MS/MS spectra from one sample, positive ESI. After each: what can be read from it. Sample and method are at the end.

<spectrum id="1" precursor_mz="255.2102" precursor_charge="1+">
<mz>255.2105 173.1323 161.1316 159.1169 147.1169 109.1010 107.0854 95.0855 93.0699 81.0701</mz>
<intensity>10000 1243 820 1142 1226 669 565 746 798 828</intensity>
<ion>"precursor" "C13H17+ (C6H10 lost)" "C12H17+ (C7H10 lost)" "C12H15+ (C7H12 lost)" "C11H15+ (C8H12 lost)" "C8H13+ (C11H14 lost)" "C8H11+ (C11H16 lost)" "C7H11+ (C12H16 lost)" "C7H9+ (C12H18 lost)" "C6H9+ (C13H18 lost)"</ion>
</spectrum>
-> Ion formula C19H27+; adduct and structure open. (p = 1.00). It comes off at 6.8 min.

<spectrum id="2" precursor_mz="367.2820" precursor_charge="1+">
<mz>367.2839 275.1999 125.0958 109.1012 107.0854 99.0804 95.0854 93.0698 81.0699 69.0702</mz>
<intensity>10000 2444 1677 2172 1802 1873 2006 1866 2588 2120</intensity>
<ion>"precursor" "" "" "C8H13+" "C8H11+" "C6H11O+" "C7H11+" "C7H9+" "C6H9+" "C5H9+"</ion>
</spectrum>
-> Best ion formula, uncertain: C22H39O4+. (p = 0.79). It comes off at 7.0 min.

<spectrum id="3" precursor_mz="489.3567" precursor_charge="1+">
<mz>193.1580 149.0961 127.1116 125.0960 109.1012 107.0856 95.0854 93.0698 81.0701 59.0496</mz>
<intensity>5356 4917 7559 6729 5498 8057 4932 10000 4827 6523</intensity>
<ion>"" "" "C8H15O+" "" "C8H13+" "C8H11+" "C7H11+" "C7H9+" "C6H9+" ""</ion>
</spectrum>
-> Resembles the [M+H-2H2O]+ spectrum of Cucurbitacin IIb (CC(C)(O)CCC(=O)C(C)(O)C1C(O)CC2(C)C3CC=C4C(CC(O)C(O)C4(C)C)C3(C)C(=O)CC12C, m/z 485.3262); the precursor differs by +H4. That gives C30H49O5+. The formula is firmer than the structure. It comes off at 6.4 min.

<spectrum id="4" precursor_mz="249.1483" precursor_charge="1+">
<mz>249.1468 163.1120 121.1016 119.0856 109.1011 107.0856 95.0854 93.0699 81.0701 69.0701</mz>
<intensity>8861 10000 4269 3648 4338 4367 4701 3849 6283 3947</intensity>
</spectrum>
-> Unknown. It comes off at 7.1 min.

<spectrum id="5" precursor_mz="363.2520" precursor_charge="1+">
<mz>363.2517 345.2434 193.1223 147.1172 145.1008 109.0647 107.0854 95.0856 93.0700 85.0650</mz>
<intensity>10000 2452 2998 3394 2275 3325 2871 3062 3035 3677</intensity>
<ion>"precursor" "C22H33O3+ (H2O lost)" "C12H17O2+ (C10H18O2 lost)" "C11H15+" "C11H13+" "C7H9O+" "C8H11+" "C7H11+" "C7H9+" "C5H9O+"</ion>
</spectrum>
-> Ion formula C22H35O4+; adduct and structure open. (p = 1.00). It comes off at 7.0 min.

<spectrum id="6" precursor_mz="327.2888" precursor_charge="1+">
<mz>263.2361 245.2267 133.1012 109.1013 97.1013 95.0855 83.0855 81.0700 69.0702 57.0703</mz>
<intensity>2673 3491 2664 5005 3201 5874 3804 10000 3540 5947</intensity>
<ion>"C18H31O+ (C2H8O2 lost)" "" "" "C8H13+" "C7H13+" "C7H11+" "C6H11+" "C6H9+" "C5H9+" "C4H9+"</ion>
</spectrum>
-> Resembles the [M+H]+ spectrum of FA 18:1 (m/z 283.2632); the precursor differs by +C2H4O. Likely C20H38O3, observed as [M+H]+. The scaffold is a hypothesis. It comes off at 6.9 min.

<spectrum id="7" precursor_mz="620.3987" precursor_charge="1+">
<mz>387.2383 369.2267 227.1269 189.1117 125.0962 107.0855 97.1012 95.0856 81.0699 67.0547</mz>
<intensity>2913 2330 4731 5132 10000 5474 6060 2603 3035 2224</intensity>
<ion>"C20H35O7+" "C20H33O6+" "C12H19O4+" "C9H17O4+" "" "C8H11+" "C7H13+" "C7H11+" "C6H9+" "C5H7+"</ion>
</spectrum>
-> Ion C31H58NO11+, likely [M+NH4]+ of C31H54O11; structure open. (p = 0.94). It comes off at 6.4 min.

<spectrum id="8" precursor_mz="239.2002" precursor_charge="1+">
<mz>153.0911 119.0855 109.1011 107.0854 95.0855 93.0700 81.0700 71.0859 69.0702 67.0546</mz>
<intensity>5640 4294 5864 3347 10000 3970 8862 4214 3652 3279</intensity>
<ion>"C9H13O2+ (C6H14 lost)" "C9H11+ (C6H16O2 lost)" "C8H13+ (C7H14O2 lost)" "C8H11+ (C7H16O2 lost)" "C7H11+ (C8H16O2 lost)" "C7H9+ (C8H18O2 lost)" "C6H9+ (C9H18O2 lost)" "C5H11+ (C10H16O2 lost)" "C5H9+ (C10H18O2 lost)" "C5H7+ (C10H20O2 lost)"</ion>
</spectrum>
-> Ion formula C15H27O2+; adduct and structure open. (p = 1.00). It comes off at 6.0 min.

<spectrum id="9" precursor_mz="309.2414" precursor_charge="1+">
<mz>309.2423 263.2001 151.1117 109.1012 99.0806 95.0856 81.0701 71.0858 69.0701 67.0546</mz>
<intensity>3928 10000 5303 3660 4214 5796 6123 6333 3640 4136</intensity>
<ion>"precursor" "" "C10H15O+ (C9H18O2 lost)" "C8H13+" "C6H11O+" "C7H11+" "C6H9+" "C5H11+" "C5H9+" "C5H7+"</ion>
</spectrum>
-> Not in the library, but it fragments like FA 18:3;O offset by +14.0157 = +CH2. Likely C19H32O3, observed as [M+H]+. Suggests one more CH2 (methylated form or homolog). The formula is firmer than the structure. It comes off at 6.9 min.

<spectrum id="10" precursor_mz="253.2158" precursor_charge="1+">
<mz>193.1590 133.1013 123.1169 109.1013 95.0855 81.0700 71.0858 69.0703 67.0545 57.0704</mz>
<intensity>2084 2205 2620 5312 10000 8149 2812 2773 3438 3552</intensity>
<ion>"C13H21O+ (C3H8O lost)" "" "C9H15+ (C7H14O2 lost)" "C8H13+ (C8H16O2 lost)" "C7H11+ (C9H18O2 lost)" "C6H9+ (C10H20O2 lost)" "C5H11+ (C11H18O2 lost)" "C5H9+ (C11H20O2 lost)" "C5H7+ (C11H22O2 lost)" "C4H9+ (C12H20O2 lost)"</ion>
</spectrum>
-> Ion formula C16H29O2+; adduct and structure open. (p = 1.00). It comes off at 6.6 min.

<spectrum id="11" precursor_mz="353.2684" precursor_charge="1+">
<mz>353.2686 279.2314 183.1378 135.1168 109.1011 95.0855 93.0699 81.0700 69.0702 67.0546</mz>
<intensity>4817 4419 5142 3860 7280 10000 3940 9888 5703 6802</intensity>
<ion>"precursor" "C18H31O2+ (C3H6O2 lost)" "C11H19O2+ (C10H18O2 lost)" "C10H15+" "C8H13+" "C7H11+" "C7H9+" "C6H9+" "C5H9+" "C5H7+"</ion>
</spectrum>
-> Ion formula C21H37O4+; adduct and structure open. (p = 0.99). It comes off at 6.4 min.

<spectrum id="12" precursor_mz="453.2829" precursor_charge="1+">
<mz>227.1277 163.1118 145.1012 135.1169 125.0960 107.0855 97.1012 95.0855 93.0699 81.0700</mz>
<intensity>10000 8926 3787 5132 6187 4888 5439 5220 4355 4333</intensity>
<ion>"C12H19O4+" "C11H15O+" "C11H13+" "C10H15+" "" "C8H11+" "C7H13+" "C7H11+" "C7H9+" "C6H9+"</ion>
</spectrum>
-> Formula C25H40O7 ([M+H]+), rings plus double bonds: 6. No structure assigned. It comes off at 5.9 min.

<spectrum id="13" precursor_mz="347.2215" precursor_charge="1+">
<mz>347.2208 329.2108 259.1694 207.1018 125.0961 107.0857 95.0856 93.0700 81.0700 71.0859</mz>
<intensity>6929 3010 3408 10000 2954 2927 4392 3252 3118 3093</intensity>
<ion>"precursor" "C21H29O3+ (H2O lost)" "C17H23O2+ (C4H8O2 lost)" "C12H15O3+ (C9H16O lost)" "" "C8H11+" "C7H11+" "C7H9+" "C6H9+" "C5H11+"</ion>
</spectrum>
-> Ion C21H31O4+, likely [M+H]+ of C21H30O4; structure open. (p = 0.77). It comes off at 6.0 min.

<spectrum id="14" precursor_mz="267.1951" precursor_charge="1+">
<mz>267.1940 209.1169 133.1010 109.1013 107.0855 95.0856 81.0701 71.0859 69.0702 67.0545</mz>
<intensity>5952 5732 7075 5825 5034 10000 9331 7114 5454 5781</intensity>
<ion>"precursor" "" "" "C8H13+ (C8H14O3 lost)" "C8H11+ (C8H16O3 lost)" "C7H11+ (C9H16O3 lost)" "C6H9+ (C10H18O3 lost)" "C5H11+ (C11H16O3 lost)" "C5H9+ (C11H18O3 lost)" "C5H7+"</ion>
</spectrum>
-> Level 3: related to FA 18:3;O, with -C2H4 (-28.0313 Da). So [M+H]+ of C16H26O3. Probably C2H4 fewer (chain two carbons shorter); the site is not known. Treat the relationship as a lead only. It comes off at 6.3 min.

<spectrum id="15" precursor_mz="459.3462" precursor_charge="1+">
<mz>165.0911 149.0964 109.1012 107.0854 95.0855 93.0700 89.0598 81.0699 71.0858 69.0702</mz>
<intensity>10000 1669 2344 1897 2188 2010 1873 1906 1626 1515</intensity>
<ion>"C10H13O2+" "" "C8H13+" "C8H11+" "C7H11+" "C7H9+" "" "C6H9+" "C5H11+" "C5H9+"</ion>
</spectrum>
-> Ion formula C29H47O4+; adduct and structure open. (p = 0.99). It comes off at 6.9 min.

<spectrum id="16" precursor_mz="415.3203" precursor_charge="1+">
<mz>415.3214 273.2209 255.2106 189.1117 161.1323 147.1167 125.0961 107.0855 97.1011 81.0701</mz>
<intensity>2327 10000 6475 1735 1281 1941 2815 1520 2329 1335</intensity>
<ion>"precursor" "C19H29O+ (C8H14O2 lost)" "C19H27+ (C8H16O3 lost)" "" "C12H17+" "C11H15+" "" "C8H11+" "" "C6H9+"</ion>
</spectrum>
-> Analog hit: Tigogenin | CC1CCC2(OC1)OC1CC3C4CCC5CC(O)CCC5(C)C4CCC3(C)C1C2C | [M+H]+ | delta -2.0157 | -H2. Likely C27H42O3, observed as [M+H]+. Suggests two fewer hydrogens (one more ring or double bond). The formula is firmer than the structure. It comes off at 6.7 min.

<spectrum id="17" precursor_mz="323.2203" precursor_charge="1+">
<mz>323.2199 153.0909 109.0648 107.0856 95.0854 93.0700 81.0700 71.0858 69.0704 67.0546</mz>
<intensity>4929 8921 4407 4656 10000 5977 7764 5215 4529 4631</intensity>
<ion>"precursor" "C9H13O2+ (C10H18O2 lost)" "C7H9O+" "C8H11+" "C7H11+" "C7H9+" "C6H9+" "" "C5H9+" "C5H7+"</ion>
</spectrum>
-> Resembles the [M+H-H2O]+ spectrum of FA 18:3;O2 (m/z 293.2111); the precursor differs by +CH2O. That gives C19H31O4+. The formula is firmer than the structure. It comes off at 6.1 min.

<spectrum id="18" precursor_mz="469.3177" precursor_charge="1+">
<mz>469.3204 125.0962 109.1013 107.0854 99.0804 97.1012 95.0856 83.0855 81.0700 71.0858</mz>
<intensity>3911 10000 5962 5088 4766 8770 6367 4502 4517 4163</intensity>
<ion>"precursor" "" "C8H13+" "C8H11+" "C6H11O+" "C7H13+" "C7H11+" "C6H11+" "C6H9+" "C5H11+"</ion>
</spectrum>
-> C26H45O7+ fits the precursor and fragments; [M+H]+ of C26H44O7. Structure not assigned. It comes off at 6.3 min.

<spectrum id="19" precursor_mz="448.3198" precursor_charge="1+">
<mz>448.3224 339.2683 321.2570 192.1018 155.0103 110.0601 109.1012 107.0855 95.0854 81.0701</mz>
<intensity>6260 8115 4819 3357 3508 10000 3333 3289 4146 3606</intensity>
<ion>"precursor" "C24H35O+ (C6H7NO lost)" "C24H33+ (C6H9NO2 lost)" "C11H14NO2+" "" "C6H8NO+" "C8H13+" "C8H11+" "C7H11+" "C6H9+"</ion>
</spectrum>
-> Ion C30H42NO2+, likely [M+H-2H2O]+ of C30H45NO4; structure open. (p = 0.90). It comes off at 6.4 min.

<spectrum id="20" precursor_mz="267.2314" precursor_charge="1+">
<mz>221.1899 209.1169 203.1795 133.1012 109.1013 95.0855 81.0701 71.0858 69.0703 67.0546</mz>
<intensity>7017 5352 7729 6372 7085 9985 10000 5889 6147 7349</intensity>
<ion>"C15H25O+ (C2H6O lost)" "" "C15H23+ (C2H8O2 lost)" "" "C8H13+ (C9H18O2 lost)" "C7H11+ (C10H20O2 lost)" "C6H9+ (C11H22O2 lost)" "C5H11+ (C12H20O2 lost)" "C5H9+ (C12H22O2 lost)" "C5H7+"</ion>
</spectrum>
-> Ion formula C17H31O2+; adduct and structure open. (p = 1.00). It comes off at 6.3 min.

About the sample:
Sample origin: Homo sapiens
Mass spectrometer: Q Exactive
Study design: Human stool metabolomics from healthy adults sampled at baseline and during sleep restriction or sleep loss. Samples were collected at two visits, with repeated injections of each sample. Blanks, wash runs and a standard mix serve as controls.
Preparation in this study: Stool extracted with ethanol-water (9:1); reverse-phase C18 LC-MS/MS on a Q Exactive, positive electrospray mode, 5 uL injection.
This injection: time: visit 1; treatment: sleep restriction/sleep loss; material: stool; extract: ethanol-water (9:1); method: C18 reverse phase, positive mode, Q Exactive
Title: ONR Primary - Stool
Tags: metabolomics, GNPS, Humans, Sleep
Accession: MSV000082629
